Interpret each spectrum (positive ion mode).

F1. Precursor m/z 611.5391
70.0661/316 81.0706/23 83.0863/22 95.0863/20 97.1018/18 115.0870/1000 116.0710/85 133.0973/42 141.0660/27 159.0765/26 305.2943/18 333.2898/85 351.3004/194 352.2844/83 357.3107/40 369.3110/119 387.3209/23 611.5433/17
Ion C36H71N2O5+, likely [M+H]+ of C36H70N2O5; structure open. Estimated probability 1.00. Retention time: 78.4 min.
Annotated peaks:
- 611.5433 C36H71N2O5+ (precursor)
- 133.0973 C5H13N2O2+
- 116.0710 C5H10NO2+
- 115.0870 C5H11N2O+
- 70.0661 C4H8N+
Structure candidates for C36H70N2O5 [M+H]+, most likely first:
- 8% CCCCCCCCCCCCCC(CC(=O)NC(CCCN)C(=O)O)OC(=O)CCCCCCCCCCCC(C)C (in silico)
- 3% CC(C)CCCCCCCCCCCC(=O)OC(CCCCCCCCCCC(C)C)CC(=O)NC(CCCN)C(=O)O (in silico)
- 89% something else

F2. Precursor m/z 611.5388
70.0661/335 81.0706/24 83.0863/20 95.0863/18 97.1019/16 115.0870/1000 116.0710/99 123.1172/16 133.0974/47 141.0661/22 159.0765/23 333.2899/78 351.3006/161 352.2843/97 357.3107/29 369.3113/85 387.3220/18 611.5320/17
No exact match. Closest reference: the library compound, CCCCCCCCCCCCCCC(=O)OC(CCCCCCC)CCCCCCC(=O)NC(CCCN)C(=O)O ([M+H]+ 597.5201), shifted by +14.0157 (+CH2). That gives C36H70N2O5 ([M+H]+). Likely change: one more CH2 (methylated form or homolog). The formula is firmer than the structure. Retention time: 78.3 min.
Annotated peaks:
- 159.0765 C6H11N2O3+
- 141.0661 C6H9N2O2+
- 133.0974 C5H13N2O2+
- 116.0710 C5H10NO2+
- 115.0870 C5H11N2O+
- 70.0661 C4H8N+

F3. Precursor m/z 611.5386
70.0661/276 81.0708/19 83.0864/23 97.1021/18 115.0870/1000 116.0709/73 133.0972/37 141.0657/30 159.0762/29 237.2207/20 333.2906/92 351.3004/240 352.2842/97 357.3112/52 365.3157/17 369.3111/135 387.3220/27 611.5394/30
Ion C36H71N2O5+, likely [M+H]+ of C36H70N2O5; structure open. Estimated probability 1.00. Retention time: 78.4 min.
Annotated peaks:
- 611.5394 C36H71N2O5+ (precursor)
- 116.0709 C5H10NO2+
- 115.0870 C5H11N2O+
- 70.0661 C4H8N+
Structure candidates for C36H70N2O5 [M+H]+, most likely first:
- 8% CCCCCCCCCCCCCC(CC(=O)NC(CCCN)C(=O)O)OC(=O)CCCCCCCCCCCC(C)C (in silico)
- 3% CC(C)CCCCCCCCCCCC(=O)OC(CCCCCCCCCCC(C)C)CC(=O)NC(CCCN)C(=O)O (in silico)
- 89% something else

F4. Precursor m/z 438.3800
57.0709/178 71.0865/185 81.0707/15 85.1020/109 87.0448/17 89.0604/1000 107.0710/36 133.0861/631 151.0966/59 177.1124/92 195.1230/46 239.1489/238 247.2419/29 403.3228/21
Ion C23H52NO6+, likely [M+NH4]+ of C23H48O6; structure open. Estimated probability 0.91. Retention time: 78.4 min.
Annotated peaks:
- 195.1230 C8H19O5+
- 151.0966 C6H15O4+
- 85.1020 C6H13+
- 71.0865 C5H11+
- 57.0709 C4H9+
Structure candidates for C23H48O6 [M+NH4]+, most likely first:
- 30% 2-[2-[2-[2-(2-tridecoxyethoxy)ethoxy]ethoxy]ethoxy]ethanol, CCCCCCCCCCCCCOCCOCCOCCOCCOCCO
- 7% CCCCCCCCCCCC(C)OCCOCCOCCOCCOCCO (in silico)
- 63% something else

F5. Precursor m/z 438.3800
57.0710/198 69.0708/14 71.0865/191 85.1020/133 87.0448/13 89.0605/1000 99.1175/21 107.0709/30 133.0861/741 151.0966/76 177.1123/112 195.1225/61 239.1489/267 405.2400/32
Ion C23H52NO6+, likely [M+NH4]+ of C23H48O6; structure open. Estimated probability 0.92. Retention time: 78.3 min.
Annotated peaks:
- 151.0966 C6H15O4+
- 85.1020 C6H13+
- 71.0865 C5H11+
- 57.0710 C4H9+
Structure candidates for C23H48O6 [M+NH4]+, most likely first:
- 30% 2-[2-[2-[2-(2-tridecoxyethoxy)ethoxy]ethoxy]ethoxy]ethanol, CCCCCCCCCCCCCOCCOCCOCCOCCOCCO
- 7% CCCCCCCCCCCC(C)OCCOCCOCCOCCOCCO (in silico)
- 63% something else

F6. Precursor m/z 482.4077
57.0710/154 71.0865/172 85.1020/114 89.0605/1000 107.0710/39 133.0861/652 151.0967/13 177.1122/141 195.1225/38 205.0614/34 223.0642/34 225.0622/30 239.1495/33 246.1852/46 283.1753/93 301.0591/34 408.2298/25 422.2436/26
Ion C25H56NO7+, likely [M+NH4]+ of C25H52O7; structure open. Estimated probability 0.97. Retention time: 78.4 min.
Annotated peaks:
- 85.1020 C6H13+
- 71.0865 C5H11+
- 57.0710 C4H9+
Structure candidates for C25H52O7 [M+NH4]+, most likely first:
- 30% CCCCCCCCCCCCCOCCOCCOCCOCCOCCOCCO
- 11% CC(C)CCCCCCCCCCOCCOCCOCCOCCOCCOCCO
- 59% something else

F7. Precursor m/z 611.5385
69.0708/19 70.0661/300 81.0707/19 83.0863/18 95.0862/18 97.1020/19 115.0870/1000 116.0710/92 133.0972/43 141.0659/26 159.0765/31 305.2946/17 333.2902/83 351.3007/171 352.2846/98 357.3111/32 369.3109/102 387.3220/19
Ion C36H71N2O5+, likely [M+H]+ of C36H70N2O5; structure open. Estimated probability 1.00. Retention time: 78.4 min.
Annotated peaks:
- 133.0972 C5H13N2O2+
- 116.0710 C5H10NO2+
- 115.0870 C5H11N2O+
- 70.0661 C4H8N+
Structure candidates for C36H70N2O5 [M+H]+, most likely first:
- 8% CCCCCCCCCCCCCC(CC(=O)NC(CCCN)C(=O)O)OC(=O)CCCCCCCCCCCC(C)C (in silico)
- 3% CC(C)CCCCCCCCCCCC(=O)OC(CCCCCCCCCCC(C)C)CC(=O)NC(CCCN)C(=O)O (in silico)
- 89% something else

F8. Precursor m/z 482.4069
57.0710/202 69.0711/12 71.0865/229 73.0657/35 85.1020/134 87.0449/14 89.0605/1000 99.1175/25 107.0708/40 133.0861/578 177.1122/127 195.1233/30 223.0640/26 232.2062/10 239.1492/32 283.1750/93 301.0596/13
Ion C25H56NO7+, likely [M+NH4]+ of C25H52O7; structure open. Likely class: Organooxygen compounds. Estimated probability 0.99. Retention time: 78.4 min.
Annotated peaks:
- 85.1020 C6H13+
- 71.0865 C5H11+
- 57.0710 C4H9+
Structure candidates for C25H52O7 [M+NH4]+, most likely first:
- 30% CCCCCCCCCCCCCOCCOCCOCCOCCOCCOCCO
- 11% CC(C)CCCCCCCCCCOCCOCCOCCOCCOCCOCCO
- 59% something else

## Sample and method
Sample origin: Streptomyces coelicolor
Mass spectrometer: Diones UltiMate 3000
Preparation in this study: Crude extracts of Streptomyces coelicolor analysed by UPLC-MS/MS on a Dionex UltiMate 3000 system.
Dataset: Streptomyces data August 2019
